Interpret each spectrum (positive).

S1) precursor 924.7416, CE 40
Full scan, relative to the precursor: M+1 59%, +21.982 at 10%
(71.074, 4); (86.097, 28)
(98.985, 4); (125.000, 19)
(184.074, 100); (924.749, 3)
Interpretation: PC 46:3, C54H102NO8P, [M+H]+; phosphatidylcholine by its class-specific fragments. Only the total of carbons and double bonds is known. Elutes at 8.3 min.
Assigned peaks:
924.749 C54H103NO8P+ (precursor)
184.074 C5H15NO4P+
125.000 C2H6O4P+
86.097 C5H12N+

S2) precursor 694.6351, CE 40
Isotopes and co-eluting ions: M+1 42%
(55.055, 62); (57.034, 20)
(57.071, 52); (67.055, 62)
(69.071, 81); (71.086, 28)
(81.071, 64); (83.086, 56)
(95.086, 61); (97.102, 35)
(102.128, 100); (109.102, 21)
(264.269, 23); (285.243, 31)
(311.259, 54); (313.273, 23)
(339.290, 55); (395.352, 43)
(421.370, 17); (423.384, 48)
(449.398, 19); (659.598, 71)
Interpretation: The ion is C43H84NO5+. Likely class: Glycerolipids. Elutes at 8.3 min.
Assigned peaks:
421.370 C27H49O3+
285.243 C17H33O3+
264.269 C18H34N+
109.102 C8H13+
97.102 C7H13+
95.086 C7H11+
83.086 C6H11+
81.071 C6H9+
71.086 C5H11+
69.071 C5H9+
67.055 C5H7+
57.071 C4H9+
57.034 C3H5O+
55.055 C4H7+

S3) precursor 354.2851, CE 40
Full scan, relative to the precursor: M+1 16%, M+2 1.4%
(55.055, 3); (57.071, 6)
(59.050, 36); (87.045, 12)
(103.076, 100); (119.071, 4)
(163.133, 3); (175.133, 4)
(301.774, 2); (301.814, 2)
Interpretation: C17H40NO6+; most likely C17H36O6 as [M+NH4]+. No structure assigned. Likely class: Organooxygen compounds. Elutes at 8.3 min.
Ranked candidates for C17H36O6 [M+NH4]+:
CCCCOCCOCCOCOCCOCCOCCCC, p=38%
something else, p=62%
Assigned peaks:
103.076 C5H11O2+
87.045 C4H7O2+
59.050 C3H7O+
57.071 C4H9+

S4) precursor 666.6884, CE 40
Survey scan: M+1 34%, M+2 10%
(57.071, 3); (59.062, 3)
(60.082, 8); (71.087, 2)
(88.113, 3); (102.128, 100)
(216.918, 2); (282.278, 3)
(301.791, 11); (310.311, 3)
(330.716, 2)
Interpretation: No confident match or formula. Elutes at 8.3 min.

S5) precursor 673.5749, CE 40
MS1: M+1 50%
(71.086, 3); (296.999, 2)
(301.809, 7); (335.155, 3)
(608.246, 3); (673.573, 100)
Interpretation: Unassigned. Elutes at 8.3 min.

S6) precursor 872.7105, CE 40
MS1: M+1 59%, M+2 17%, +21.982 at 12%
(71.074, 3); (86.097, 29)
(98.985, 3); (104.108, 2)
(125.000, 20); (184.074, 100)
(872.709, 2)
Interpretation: phosphatidylcholine; PC 42:1; C50H98NO8P; [M+H]+. Elutes at 8.3 min.
Assigned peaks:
872.709 C50H99NO8P+ (precursor)
184.074 C5H15NO4P+
125.000 C2H6O4P+
86.097 C5H12N+

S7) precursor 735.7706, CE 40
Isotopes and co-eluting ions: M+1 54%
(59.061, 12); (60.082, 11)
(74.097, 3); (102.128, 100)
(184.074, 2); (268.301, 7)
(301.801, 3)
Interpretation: Level 4: C48H99N2O2+. Elutes at 8.3 min.
Assigned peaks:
268.301 C18H38N+
102.128 C6H16N+
60.082 C3H10N+
59.061 C2H7N2+

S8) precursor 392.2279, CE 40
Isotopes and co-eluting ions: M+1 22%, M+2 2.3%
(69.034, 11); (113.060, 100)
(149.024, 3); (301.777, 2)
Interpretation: C18H34NO8+; most likely C18H30O8 as [M+NH4]+. No structure assigned. Elutes at 8.4 min.
Ranked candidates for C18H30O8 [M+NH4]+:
C=C(C)C(=O)OCCOCCOCCOCCOCCOC(=O)C(=C)C, p=53%
something else, p=47%
Assigned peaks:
113.060 C6H9O2+
69.034 C4H5O+

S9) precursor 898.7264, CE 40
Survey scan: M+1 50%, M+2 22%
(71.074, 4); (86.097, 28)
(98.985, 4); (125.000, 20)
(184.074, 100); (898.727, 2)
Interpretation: PC 44:2, C52H100NO8P, [M+H]+; phosphatidylcholine by its class-specific fragments. Sum composition; the individual chains are not resolved. Elutes at 8.4 min.
Assigned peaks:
898.727 C52H101NO8P+ (precursor)
184.074 C5H15NO4P+
125.000 C2H6O4P+
86.097 C5H12N+

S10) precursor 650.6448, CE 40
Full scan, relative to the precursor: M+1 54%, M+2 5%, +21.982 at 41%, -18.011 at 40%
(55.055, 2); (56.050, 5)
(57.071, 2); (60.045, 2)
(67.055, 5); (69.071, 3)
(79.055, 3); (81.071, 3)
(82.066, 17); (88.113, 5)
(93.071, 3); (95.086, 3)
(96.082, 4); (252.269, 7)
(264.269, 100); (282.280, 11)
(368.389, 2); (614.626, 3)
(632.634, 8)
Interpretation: Level 3: Cer 18:1;O2/24:0 | C42H83NO3 | [M+H]+. Elutes at 8.4 min.
Assigned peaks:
96.082 C6H10N+
88.113 C5H14N+
82.066 C5H8N+
67.055 C5H7+
56.050 C3H6N+

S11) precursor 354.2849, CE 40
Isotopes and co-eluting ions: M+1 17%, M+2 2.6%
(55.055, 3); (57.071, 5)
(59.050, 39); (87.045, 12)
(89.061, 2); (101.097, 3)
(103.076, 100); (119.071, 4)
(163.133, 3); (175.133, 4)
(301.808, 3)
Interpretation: C17H40NO6+; most likely C17H36O6 as [M+NH4]+. No structure assigned. Likely class: Organooxygen compounds. Elutes at 8.4 min.
Ranked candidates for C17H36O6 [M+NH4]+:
CCCCOCCOCCOCOCCOCCOCCCC, p=38%
something else, p=62%
Assigned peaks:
103.076 C5H11O2+
87.045 C4H7O2+
59.050 C3H7O+
57.071 C4H9+

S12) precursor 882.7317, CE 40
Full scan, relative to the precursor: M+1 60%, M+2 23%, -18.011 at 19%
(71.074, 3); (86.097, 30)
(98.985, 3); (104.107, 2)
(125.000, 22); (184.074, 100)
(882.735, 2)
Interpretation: Lipid: PC O-44:3 (C52H100NO7P, [M+H]+). Only the total of carbons and double bonds is known. Elutes at 8.4 min.
Assigned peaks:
882.735 C52H101NO7P+ (precursor)
184.074 C5H15NO4P+
125.000 C2H6O4P+
86.097 C5H12N+

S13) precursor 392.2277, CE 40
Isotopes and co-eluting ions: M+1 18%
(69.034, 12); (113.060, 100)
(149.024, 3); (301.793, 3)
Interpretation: C18H34NO8+; most likely C18H30O8 as [M+NH4]+. No structure assigned. Elutes at 8.4 min.
Ranked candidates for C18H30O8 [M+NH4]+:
C=C(C)C(=O)OCCOCCOCCOCCOCCOC(=O)C(=C)C, p=53%
something else, p=47%
Assigned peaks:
113.060 C6H9O2+
69.034 C4H5O+

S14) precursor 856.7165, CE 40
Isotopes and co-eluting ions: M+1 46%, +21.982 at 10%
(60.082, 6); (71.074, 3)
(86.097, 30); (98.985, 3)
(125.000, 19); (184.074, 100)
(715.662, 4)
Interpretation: ether phosphatidylcholine; PC O-42:2; C50H98NO7P; [M+H]+. Elutes at 8.4 min.
Assigned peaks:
184.074 C5H15NO4P+
125.000 C2H6O4P+
86.097 C5H12N+
60.082 C3H10N+

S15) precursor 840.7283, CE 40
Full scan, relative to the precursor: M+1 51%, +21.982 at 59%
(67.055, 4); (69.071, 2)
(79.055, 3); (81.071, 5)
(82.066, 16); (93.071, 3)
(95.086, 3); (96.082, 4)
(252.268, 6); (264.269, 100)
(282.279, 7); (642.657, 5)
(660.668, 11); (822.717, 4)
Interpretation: Head-group and chain ions give hexosylceramide: HexCer 18:1;O2/26:0, C50H97NO8, [M+H]+. Double-bond positions are not determined. Elutes at 8.5 min.
Assigned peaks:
660.668 C44H86NO2+ (loss of C6H12O6)
642.657 C44H84NO+ (loss of C6H14O7)
82.066 C5H8N+
81.071 C6H9+
67.055 C5H7+

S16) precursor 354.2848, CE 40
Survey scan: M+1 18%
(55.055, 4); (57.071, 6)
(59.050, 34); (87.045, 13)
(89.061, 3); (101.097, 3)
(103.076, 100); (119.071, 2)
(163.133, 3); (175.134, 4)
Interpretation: C17H40NO6+; most likely C17H36O6 as [M+NH4]+. No structure assigned. Likely class: Organooxygen compounds. Elutes at 8.5 min.
Ranked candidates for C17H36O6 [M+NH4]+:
CCCCOCCOCCOCOCCOCCOCCCC, p=38%
something else, p=62%
Assigned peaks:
103.076 C5H11O2+
87.045 C4H7O2+
59.050 C3H7O+
57.071 C4H9+

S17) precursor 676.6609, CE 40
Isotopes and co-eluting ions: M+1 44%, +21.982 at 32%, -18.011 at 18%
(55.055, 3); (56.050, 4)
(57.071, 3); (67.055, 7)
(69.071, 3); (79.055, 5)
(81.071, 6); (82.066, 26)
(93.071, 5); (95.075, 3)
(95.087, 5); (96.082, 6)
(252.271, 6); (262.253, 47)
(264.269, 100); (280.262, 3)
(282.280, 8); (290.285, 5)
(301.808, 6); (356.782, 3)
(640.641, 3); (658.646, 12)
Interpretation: ceramide; Cer 44:2;O2; C44H85NO3; [M+H]+. Sum composition; the individual chains are not resolved. Elutes at 8.5 min.
Assigned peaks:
290.285 C20H36N+
282.280 C18H36NO+
252.271 C17H34N+
96.082 C6H10N+
95.087 C7H11+
93.071 C7H9+
82.066 C5H8N+
81.071 C6H9+
79.055 C6H7+
67.055 C5H7+

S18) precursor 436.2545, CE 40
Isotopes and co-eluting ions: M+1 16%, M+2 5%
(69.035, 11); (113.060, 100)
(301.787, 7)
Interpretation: C20H38NO9+; most likely C20H34O9 as [M+NH4]+. No structure assigned. Likely class: Carboxylic acids and derivatives. Elutes at 8.5 min.
Ranked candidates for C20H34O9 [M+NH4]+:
C=C(C)C(=O)OCCOCCOCCOCCOCCOCCOC(=O)C(=C)C, p=56%
something else, p=44%
Assigned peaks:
113.060 C6H9O2+
69.035 C4H5O+

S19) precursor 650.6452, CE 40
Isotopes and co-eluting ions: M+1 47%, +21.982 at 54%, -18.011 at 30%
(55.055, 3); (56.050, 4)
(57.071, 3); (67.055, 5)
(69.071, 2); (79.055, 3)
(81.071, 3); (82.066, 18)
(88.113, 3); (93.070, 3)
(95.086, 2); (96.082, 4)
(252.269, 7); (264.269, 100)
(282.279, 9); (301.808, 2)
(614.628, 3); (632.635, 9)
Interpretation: ceramide; Cer 18:1;O2/24:0; C42H83NO3; [M+H]+. Elutes at 8.5 min.
Assigned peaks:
96.082 C6H10N+
82.066 C5H8N+
67.055 C5H7+

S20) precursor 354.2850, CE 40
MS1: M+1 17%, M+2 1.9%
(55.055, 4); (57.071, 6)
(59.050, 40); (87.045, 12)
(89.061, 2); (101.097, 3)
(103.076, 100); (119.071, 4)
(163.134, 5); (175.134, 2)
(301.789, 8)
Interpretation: C17H40NO6+; most likely C17H36O6 as [M+NH4]+. No structure assigned. Likely class: Organooxygen compounds. Elutes at 8.5 min.
Ranked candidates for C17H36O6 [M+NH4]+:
CCCCOCCOCCOCOCCOCCOCCCC, p=38%
something else, p=62%
Assigned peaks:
163.134 C8H19O3+ (loss of C9H21NO3)
103.076 C5H11O2+
87.045 C4H7O2+
59.050 C3H7O+
57.071 C4H9+

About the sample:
Source: Homo sapiens
Acquired on: Thermo Q Exactive HF hybrid Orbitrap
Material: A549 cells
Treatment: mock infection (DMEM only)
Time: 4 days
Strain: A549
Study: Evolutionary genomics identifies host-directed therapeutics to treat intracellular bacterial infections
